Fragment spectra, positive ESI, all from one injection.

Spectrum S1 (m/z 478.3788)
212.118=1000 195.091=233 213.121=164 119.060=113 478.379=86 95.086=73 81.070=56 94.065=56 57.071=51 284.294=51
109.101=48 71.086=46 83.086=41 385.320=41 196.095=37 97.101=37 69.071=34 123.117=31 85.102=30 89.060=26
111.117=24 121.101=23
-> Likely formula C31H47N3O ([M+H]+, ion C31H48N3O+). It comes off at 3870 s.
Ranked candidates for C31H47N3O [M+H]+: CCCCCCCCCCCCCCCCCC(=O)NC(=Nc1ccccc1)Nc1ccccc1 (in silico), p=20%; something else, p=80%
Fragment ions: 478.379 C31H48N3O+ precursor; 284.294 C18H38NO+ (C13H10N2 lost); 212.118 C13H14N3+; 195.091 C13H11N2+; 119.060 C7H7N2+; 109.101 C8H13+; 95.086 C7H11+; 94.065 C6H8N+; 83.086 C6H11+; 81.070 C6H9+; 71.086 C5H11+; 57.071 C4H9+

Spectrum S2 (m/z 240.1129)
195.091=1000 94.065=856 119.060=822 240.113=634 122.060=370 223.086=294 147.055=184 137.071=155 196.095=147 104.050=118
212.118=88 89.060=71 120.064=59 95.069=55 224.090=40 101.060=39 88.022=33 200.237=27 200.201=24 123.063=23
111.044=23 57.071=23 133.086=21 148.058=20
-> The ion is C14H14N3O+. It comes off at 3871 s.
Fragment ions: 240.113 C14H14N3O+ precursor; 223.086 C14H11N2O+ (NH3 lost); 212.118 C13H14N3+ (CO lost); 195.091 C13H11N2+ (CH3NO lost); 147.055 C8H7N2O+ (C6H7N lost); 137.071 C7H9N2O+ (C7H5N lost); 122.060 C7H8NO+ (C7H6N2 lost); 119.060 C7H7N2+ (C7H7NO lost); 104.050 C7H6N+ (C7H8N2O lost); 94.065 C6H8N+ (C8H6N2O lost)

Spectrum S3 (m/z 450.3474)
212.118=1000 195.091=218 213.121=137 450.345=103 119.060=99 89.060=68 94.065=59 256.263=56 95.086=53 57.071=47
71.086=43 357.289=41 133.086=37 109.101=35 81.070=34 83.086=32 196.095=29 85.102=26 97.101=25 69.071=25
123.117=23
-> Likely formula C29H43N3O ([M+H]+, ion C29H44N3O+). It comes off at 3872 s.
Ranked candidates for C29H43N3O [M+H]+: CCCCCCCCCCCCCCCC(=O)NC(=Nc1ccccc1)Nc1ccccc1 (in silico), p=22%; something else, p=78%
Fragment ions: 450.345 C29H44N3O+ precursor; 256.263 C16H34NO+ (C13H10N2 lost); 212.118 C13H14N3+; 195.091 C13H11N2+; 119.060 C7H7N2+; 95.086 C7H11+; 94.065 C6H8N+; 71.086 C5H11+; 57.071 C4H9+

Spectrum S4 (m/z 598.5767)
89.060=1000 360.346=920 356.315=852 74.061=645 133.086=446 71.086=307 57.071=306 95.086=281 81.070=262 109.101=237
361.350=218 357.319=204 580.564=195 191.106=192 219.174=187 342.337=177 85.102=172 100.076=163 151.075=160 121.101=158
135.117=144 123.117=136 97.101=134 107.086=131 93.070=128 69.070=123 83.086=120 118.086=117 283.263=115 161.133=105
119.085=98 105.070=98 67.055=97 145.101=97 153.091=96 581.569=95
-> Likely formula C37H75NO4 ([M+H]+, ion C37H76NO4+). It comes off at 3872 s.
Ranked candidates for C37H75NO4 [M+H]+: CCCCCCCCCCCCCCCCOCC(O)CN(CCO)C(=O)CCCCCCCCCCCCCCC, p=50%; something else, p=50%
Fragment ions: 342.337 C21H44NO2+; 283.263 C18H35O2+; 219.174 C15H23O+; 161.133 C12H17+; 153.091 C9H13O2+; 151.075 C9H11O2+; 145.101 C11H13+; 135.117 C10H15+; 123.117 C9H15+; 121.101 C9H13+; 119.085 C9H11+; 118.086 C5H12NO2+; 109.101 C8H13+; 107.086 C8H11+; 105.070 C8H9+; 100.076 C5H10NO+; 97.101 C7H13+; 95.086 C7H11+; 93.070 C7H9+; 85.102 C6H13+; 83.086 C6H11+; 81.070 C6H9+; 74.061 C3H8NO+; 71.086 C5H11+; 69.070 C5H9+; 67.055 C5H7+; 57.071 C4H9+

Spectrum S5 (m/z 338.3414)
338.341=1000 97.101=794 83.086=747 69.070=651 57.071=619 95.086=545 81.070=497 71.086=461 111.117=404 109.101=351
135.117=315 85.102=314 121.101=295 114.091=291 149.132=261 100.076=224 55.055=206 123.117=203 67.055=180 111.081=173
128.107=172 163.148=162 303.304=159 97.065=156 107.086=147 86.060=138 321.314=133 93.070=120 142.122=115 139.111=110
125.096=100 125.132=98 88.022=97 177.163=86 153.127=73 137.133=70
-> Lipid FA 22:1 amide (C22H43NO, [M+H]+), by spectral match. It comes off at 3874 s.
Fragment ions: 338.341 C22H44NO+ precursor; 303.304 C22H39+ (H2O + NH3 lost); 177.163 C13H21+ (C9H23NO lost); 163.148 C12H19+ (C10H25NO lost); 149.132 C11H17+ (C11H27NO lost); 142.122 C8H16NO+ (C14H28 lost); 139.111 C9H15O+ (C13H29N lost); 137.133 C10H17+; 135.117 C10H15+; 128.107 C7H14NO+; 125.132 C9H17+; 125.096 C8H13O+; 123.117 C9H15+; 121.101 C9H13+; 114.091 C6H12NO+; 111.117 C8H15+; 111.081 C7H11O+; 109.101 C8H13+; 107.086 C8H11+; 100.076 C5H10NO+; 97.101 C7H13+; 97.065 C6H9O+; 95.086 C7H11+; 93.070 C7H9+; 86.060 C4H8NO+; 85.102 C6H13+; 83.086 C6H11+; 81.070 C6H9+; 71.086 C5H11+; 69.070 C5H9+; 67.055 C5H7+; 57.071 C4H9+; 55.055 C4H7+

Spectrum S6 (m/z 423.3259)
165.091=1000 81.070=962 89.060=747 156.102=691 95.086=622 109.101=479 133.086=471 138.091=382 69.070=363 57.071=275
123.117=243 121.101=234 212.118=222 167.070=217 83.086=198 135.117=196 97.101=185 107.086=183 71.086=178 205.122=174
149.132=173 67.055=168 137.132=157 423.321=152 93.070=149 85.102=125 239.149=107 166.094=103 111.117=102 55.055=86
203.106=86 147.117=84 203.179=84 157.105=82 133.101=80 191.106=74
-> The ion is C29H43O2+. Likely class: Prenol lipids. It comes off at 3875 s.
Ranked candidates: Vatiquinone, CC(C)=CCCC(C)=CCCC(C)=CCCC(C)(O)CCC1=C(C)C(=O)C(C)=C(C)C1=O as [M+H-H2O]+, p=30%; CC(C)=CCCC(C)=CC=CC(C)=CCCC1(C)CCc2c(C)c(O)c(C)c(C)c2O1 as [M+H]+, p=10%; something else, p=60%
Fragment ions: 205.122 C13H17O2+; 203.179 C15H23+; 203.106 C13H15O2+; 191.106 C12H15O2+; 165.091 C10H13O2+; 149.132 C11H17+; 147.117 C11H15+; 137.132 C10H17+; 135.117 C10H15+; 133.101 C10H13+; 123.117 C9H15+; 121.101 C9H13+; 111.117 C8H15+; 109.101 C8H13+; 107.086 C8H11+; 97.101 C7H13+; 95.086 C7H11+; 93.070 C7H9+; 85.102 C6H13+; 83.086 C6H11+; 81.070 C6H9+; 71.086 C5H11+; 69.070 C5H9+; 67.055 C5H7+; 57.071 C4H9+; 55.055 C4H7+

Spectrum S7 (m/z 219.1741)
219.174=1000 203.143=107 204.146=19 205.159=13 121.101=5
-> The ion is C15H23O+. May be an in-source fragment. It comes off at 3876 s.
Fragment ions: 219.174 C15H23O+ precursor; 205.159 C14H21O+ (CH2 lost); 203.143 C14H19O+ (CH4 lost); 121.101 C9H13+ (C6H10O lost)

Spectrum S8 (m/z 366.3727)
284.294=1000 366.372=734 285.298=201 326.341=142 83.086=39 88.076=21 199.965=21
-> The ion is C24H48NO+. Likely class: Fatty Acyls. It comes off at 3877 s.
Fragment ions: 366.372 C24H48NO+ precursor; 326.341 C21H44NO+ (C3H4 lost); 284.294 C18H38NO+ (C6H10 lost)

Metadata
Organism or sample type: Nelumbo nucifera
MS platform: Q Exactive
Study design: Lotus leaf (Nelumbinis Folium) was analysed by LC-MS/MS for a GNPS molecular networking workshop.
Method: Q Exactive
Material: leaf
Dataset: Workshop molecular network
